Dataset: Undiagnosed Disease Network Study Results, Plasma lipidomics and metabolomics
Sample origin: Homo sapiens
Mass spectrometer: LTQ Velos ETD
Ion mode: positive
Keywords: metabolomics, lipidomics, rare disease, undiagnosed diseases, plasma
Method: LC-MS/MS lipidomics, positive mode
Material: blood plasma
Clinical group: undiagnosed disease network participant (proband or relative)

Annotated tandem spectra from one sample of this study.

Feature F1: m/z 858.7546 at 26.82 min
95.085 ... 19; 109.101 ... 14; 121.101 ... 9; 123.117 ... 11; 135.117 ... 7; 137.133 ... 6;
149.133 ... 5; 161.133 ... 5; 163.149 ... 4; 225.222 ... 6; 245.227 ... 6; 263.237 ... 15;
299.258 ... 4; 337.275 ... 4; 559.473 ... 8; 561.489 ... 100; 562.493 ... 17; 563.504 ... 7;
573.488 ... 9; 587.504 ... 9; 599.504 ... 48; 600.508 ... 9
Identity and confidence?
Level 3: TG 51:4 | C54H96O6 | [M+NH4]+.
Assigned peaks: 599.504 C39H67O4+; 587.504 C38H67O4+; 573.488 C37H65O4+; 563.504 C36H67O4+; 561.489 C36H65O4+; 559.473 C36H63O4+; 337.275 C21H37O3+; 299.258 C18H35O3+; 263.237 C18H31O+; 245.227 C18H29+; 225.222 C15H29O+; 163.149 C12H19+; 161.133 C12H17+; 149.133 C11H17+; 137.133 C10H17+; 135.117 C10H15+; 123.117 C9H15+; 121.101 C9H13+; 109.101 C8H13+; 95.085 C7H11+

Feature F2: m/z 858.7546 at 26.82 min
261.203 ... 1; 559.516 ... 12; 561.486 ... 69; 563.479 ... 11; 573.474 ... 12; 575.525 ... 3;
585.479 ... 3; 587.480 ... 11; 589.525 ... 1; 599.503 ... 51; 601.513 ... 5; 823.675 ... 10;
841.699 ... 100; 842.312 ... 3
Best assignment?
triacylglycerol; TG 51:4; C54H96O6; [M+NH4]+. Sum composition; the individual chains are not resolved.
Assigned peaks: 599.503 C39H67O4+; 573.474 C36H63NO4+•

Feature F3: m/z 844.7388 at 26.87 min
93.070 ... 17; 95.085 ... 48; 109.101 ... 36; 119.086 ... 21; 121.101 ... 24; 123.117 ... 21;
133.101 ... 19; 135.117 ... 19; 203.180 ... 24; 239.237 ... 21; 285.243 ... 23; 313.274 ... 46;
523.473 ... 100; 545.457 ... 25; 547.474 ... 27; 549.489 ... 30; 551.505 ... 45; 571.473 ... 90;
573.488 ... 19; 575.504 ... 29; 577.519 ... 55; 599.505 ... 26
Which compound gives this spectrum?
[M+NH4]+ of TG 50:4, C53H94O6 (rule-based lipid annotation).
Assigned peaks: 599.505 C39H67O4+; 577.519 C37H69O4+; 575.504 C37H67O4+; 573.488 C37H65O4+; 571.473 C37H63O4+; 551.505 C35H67O4+; 549.489 C35H65O4+; 547.474 C35H63O4+; 545.457 C35H61O4+; 523.473 C33H63O4+; 313.274 C19H37O3+; 285.243 C17H33O3+; 239.237 C16H31O+; 203.180 C15H23+; 135.117 C10H15+; 133.101 C10H13+; 123.117 C9H15+; 121.101 C9H13+; 119.086 C9H11+; 109.101 C8H13+; 95.085 C7H11+; 93.070 C7H9+

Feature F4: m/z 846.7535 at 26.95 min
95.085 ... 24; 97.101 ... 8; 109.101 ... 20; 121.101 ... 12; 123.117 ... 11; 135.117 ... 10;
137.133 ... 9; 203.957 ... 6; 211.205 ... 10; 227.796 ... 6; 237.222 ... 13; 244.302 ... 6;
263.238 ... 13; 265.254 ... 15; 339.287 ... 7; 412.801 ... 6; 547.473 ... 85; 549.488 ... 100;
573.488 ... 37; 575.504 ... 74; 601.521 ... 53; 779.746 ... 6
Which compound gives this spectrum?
Lipid: TG 50:3 (C53H96O6, [M+NH4]+).
Assigned peaks: 601.521 C39H69O4+; 575.504 C37H67O4+; 573.488 C37H65O4+; 549.488 C35H65O4+; 547.473 C35H63O4+; 265.254 C18H33O+; 263.238 C18H31O+; 237.222 C16H29O+; 211.205 C14H27O+; 137.133 C10H17+; 135.117 C10H15+; 123.117 C9H15+; 121.101 C9H13+; 109.101 C8H13+; 97.101 C7H13+; 95.085 C7H11+

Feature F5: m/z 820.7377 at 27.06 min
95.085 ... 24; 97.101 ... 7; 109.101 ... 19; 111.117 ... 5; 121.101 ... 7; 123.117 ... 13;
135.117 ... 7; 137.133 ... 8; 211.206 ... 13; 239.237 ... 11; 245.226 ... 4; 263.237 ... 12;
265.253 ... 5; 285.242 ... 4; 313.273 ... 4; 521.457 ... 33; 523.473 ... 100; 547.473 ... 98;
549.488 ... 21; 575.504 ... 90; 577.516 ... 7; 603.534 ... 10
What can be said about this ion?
triacylglycerol; TG 48:2; C51H94O6; [M+NH4]+.
Assigned peaks: 603.534 C39H71O4+; 575.504 C37H67O4+; 549.488 C35H65O4+; 547.473 C35H63O4+; 523.473 C33H63O4+; 521.457 C33H61O4+; 313.273 C19H37O3+; 285.242 C17H33O3+; 265.253 C18H33O+; 263.237 C18H31O+; 245.226 C18H29+; 239.237 C16H31O+; 211.206 C14H27O+; 137.133 C10H17+; 135.117 C10H15+; 123.117 C9H15+; 121.101 C9H13+; 111.117 C8H15+; 109.101 C8H13+; 97.101 C7H13+; 95.085 C7H11+
